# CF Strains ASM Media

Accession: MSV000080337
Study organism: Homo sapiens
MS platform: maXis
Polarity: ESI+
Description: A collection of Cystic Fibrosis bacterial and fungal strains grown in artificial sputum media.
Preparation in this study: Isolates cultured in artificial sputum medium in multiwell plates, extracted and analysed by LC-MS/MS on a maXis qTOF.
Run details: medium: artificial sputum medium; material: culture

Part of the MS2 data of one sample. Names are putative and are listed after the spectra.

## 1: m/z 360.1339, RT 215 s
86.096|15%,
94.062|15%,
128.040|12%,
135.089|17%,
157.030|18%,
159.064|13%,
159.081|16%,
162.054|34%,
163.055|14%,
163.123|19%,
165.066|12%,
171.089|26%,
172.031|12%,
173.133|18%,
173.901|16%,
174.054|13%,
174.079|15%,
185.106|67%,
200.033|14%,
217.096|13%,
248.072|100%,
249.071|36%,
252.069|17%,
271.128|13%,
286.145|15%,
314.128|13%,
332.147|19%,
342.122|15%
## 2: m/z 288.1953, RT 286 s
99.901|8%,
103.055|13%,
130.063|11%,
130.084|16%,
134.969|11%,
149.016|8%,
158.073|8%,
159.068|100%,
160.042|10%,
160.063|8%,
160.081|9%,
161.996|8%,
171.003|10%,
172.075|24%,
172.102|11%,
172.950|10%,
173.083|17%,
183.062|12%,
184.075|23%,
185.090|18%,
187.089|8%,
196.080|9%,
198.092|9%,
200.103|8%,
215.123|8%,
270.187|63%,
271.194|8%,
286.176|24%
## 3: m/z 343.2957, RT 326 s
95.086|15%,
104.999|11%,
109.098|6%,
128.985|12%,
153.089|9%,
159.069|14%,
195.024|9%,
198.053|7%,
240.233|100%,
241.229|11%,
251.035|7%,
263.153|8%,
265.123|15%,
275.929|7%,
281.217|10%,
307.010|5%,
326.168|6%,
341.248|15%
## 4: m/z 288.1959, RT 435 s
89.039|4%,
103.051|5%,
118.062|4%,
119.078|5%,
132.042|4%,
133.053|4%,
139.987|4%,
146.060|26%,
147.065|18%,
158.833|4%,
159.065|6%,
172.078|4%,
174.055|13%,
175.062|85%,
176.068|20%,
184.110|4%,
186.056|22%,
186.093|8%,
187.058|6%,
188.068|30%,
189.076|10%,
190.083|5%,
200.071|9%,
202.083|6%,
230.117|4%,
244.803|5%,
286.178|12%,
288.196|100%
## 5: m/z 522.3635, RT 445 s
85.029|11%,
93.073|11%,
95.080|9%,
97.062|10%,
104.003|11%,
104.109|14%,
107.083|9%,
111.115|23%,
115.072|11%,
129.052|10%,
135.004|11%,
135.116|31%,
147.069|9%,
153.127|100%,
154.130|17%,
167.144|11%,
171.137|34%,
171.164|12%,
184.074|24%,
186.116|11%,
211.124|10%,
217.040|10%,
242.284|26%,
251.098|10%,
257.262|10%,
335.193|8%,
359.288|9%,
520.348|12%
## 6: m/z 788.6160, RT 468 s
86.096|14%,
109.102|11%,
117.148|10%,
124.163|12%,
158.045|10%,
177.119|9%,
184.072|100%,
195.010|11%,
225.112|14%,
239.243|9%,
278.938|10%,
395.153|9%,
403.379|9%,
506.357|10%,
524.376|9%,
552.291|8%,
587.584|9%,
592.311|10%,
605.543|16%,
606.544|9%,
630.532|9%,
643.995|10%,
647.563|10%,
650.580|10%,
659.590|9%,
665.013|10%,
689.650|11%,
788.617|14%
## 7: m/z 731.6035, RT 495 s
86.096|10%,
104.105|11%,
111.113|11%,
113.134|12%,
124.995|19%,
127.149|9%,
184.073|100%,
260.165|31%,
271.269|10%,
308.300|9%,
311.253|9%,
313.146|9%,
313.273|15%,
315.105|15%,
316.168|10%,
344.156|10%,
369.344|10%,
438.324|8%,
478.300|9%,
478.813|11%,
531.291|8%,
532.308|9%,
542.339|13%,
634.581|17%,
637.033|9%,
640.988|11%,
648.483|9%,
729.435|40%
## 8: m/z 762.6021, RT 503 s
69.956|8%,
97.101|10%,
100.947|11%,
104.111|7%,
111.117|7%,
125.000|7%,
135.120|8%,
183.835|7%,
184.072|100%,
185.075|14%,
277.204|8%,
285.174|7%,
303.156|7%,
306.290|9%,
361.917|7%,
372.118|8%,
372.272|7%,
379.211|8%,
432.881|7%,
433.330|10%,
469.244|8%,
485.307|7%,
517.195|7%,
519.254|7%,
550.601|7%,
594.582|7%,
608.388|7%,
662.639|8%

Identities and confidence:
1 (360.1339): Formula C21H17N3O3 ([M+H]+), rings plus double bonds: 15. No structure assigned.
2 (288.1953): Composition C18H26NO2+; not identified further.
3 (343.2957): Composition C19H39N2O3+; not identified further.
4 (288.1959): Composition C18H26NO2+; not identified further.
5 (522.3635): Composition C26H52NO9+; not identified further.
6 (788.6160): Assigned ions: 225.112 C12H17O4+, 184.072 C5H15NO4P+, 109.102 C8H13+, 86.096 C5H12N+. Fragments are those of a phosphatidylcholine. Mass fits PC 36:1, C44H86NO8P, as [M+H]+. Only the total of carbons and double bonds is known.
7 (731.6035): Lipid: SM 36:1;O2 (C41H83N2O6P, [M+H]+). Sum composition; the individual chains are not resolved.
8 (762.6021): Lipid: PC 34:0 (C42H84NO8P, [M+H]+). Sum composition; the individual chains are not resolved.
